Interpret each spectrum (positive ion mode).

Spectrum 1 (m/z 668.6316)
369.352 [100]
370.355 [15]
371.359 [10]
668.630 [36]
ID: CE 18:1, C45H78O2, [M+NH4]+; cholesteryl ester by its class-specific fragments. It comes off at 671 s.
Peaks: 369.352: C27H45+ | 668.630: precursor

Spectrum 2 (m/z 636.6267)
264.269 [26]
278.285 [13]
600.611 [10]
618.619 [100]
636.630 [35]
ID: Likely formula C41H81NO3 ([M+H]+, ion C41H82NO3+). Likely class: Sphingolipids. It comes off at 515 s.
Peaks: 264.269: C18H34N+ | 278.285: C19H36N+ | 600.611: C41H78NO+ (2 H2O lost) | 618.619: C41H80NO2+ (H2O lost) | 636.630: precursor

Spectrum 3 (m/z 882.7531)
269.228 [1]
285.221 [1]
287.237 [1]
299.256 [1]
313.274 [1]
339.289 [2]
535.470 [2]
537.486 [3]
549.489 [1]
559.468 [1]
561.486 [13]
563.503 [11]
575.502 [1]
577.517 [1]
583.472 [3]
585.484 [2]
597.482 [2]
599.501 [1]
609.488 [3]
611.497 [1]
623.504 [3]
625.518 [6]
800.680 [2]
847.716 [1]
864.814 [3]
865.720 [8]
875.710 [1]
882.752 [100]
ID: Composition C56H100NO6+; not identified further. Likely class: Glycerolipids. It comes off at 602 s.
Peaks: 285.221: C20H29O+ | 287.237: C20H31O+ | 313.274: C19H37O3+ | 339.289: C21H39O3+ | 549.489: C35H65O4+ | 561.486: C36H65O4+ | 563.503: C36H67O4+ | 575.502: C37H67O4+ | 583.472: C38H63O4+ | 609.488: C40H65O4+ | 623.504: C41H67O4+ | 625.518: C41H69O4+ | 800.680: C50H90NO6+ (C6H10 lost) | 847.716: C56H95O5+ (H2O + NH3 lost) | 882.752: precursor

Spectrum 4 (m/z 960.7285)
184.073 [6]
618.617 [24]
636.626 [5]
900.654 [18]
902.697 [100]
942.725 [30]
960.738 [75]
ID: Likely formula C53H101NO13 ([M+H]+, ion C53H102NO13+). Likely class: Sphingolipids. It comes off at 473 s.
Peaks: 618.617: C41H80NO2+ | 900.654: C50H92O13+• | 902.697: C50H96NO12+ (C3H6O lost) | 942.725: C53H100NO12+ (H2O lost) | 960.738: precursor

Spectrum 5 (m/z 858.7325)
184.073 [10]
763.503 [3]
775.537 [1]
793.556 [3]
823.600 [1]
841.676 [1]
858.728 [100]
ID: Lipid: PC O-42:1 (C50H100NO7P, [M+H]+). Only the total of carbons and double bonds is known. It comes off at 547 s.
Peaks: 184.073: C5H15NO4P+ | 858.728: precursor

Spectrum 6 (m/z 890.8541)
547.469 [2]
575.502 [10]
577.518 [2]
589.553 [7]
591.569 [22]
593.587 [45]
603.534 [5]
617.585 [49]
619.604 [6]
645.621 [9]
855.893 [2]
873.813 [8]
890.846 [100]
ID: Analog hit: TG 58:2 | [M+NH4]+ | delta -70.0419 | -C4H6O. Formula C57H108O5, [M+NH4]+. The link is tentative. It comes off at 672 s.
Peaks: 577.518: C37H69O4+ | 589.553: C39H73O3+ | 591.569: C39H75O3+ | 593.587: C39H77O3+ | 617.585: C41H77O3+ | 619.604: C41H79O3+ | 645.621: C43H81O3+ | 890.846: precursor

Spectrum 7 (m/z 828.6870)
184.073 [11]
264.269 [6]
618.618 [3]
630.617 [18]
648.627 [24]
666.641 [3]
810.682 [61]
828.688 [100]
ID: [M+H]+ of HexCer 42:1;O3, C48H93NO9; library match, given at the level the spectrum supports. Only the total of carbons and double bonds is known. Compound class: hexosylceramide. It comes off at 492 s.
Peaks: 184.073: C9H12O4+• | 264.269: C18H34N+ | 618.618: C41H80NO2+ | 630.617: C42H80NO2+ (C6H14O7 lost) | 648.627: C42H82NO3+ (C6H12O6 lost) | 810.682: C48H92NO8+ (H2O lost) | 828.688: precursor

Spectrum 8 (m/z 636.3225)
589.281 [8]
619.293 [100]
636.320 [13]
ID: C27H51NNaO14+ fits the precursor and fragments; [M+Na]+ of C27H51NO14. Structure not assigned. It comes off at 255 s.
Peaks: 619.293: C27H48NaO14+ (NH3 lost) | 636.320: precursor

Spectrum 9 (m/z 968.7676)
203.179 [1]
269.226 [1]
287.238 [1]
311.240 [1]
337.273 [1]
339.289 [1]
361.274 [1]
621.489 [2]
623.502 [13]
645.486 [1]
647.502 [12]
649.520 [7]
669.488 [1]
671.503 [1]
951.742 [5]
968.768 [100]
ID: Lipid: TG 60:12 (C63H98O6, [M+NH4]+). Only the total of carbons and double bonds is known. It comes off at 592 s.
Peaks: 203.179: C15H23+ | 269.226: C20H29+ | 287.238: C20H31O+ | 337.273: C21H37O3+ | 339.289: C21H39O3+ | 361.274: C23H37O3+ | 621.489: C41H65O4+ | 623.502: C41H67O4+ | 645.486: C43H65O4+ | 647.502: C43H67O4+ | 649.520: C43H69O4+ | 669.488: C45H65O4+ | 671.503: C45H67O4+ | 951.742: C63H99O6+ (NH3 lost) | 968.768: precursor

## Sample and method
Sample origin: Homo sapiens
Sample: material: plasma; treatment: rest; method: reversed-phase LC-MS, positive mode, QTOF; clinical group: scleroderma, low risk of PAH
Title: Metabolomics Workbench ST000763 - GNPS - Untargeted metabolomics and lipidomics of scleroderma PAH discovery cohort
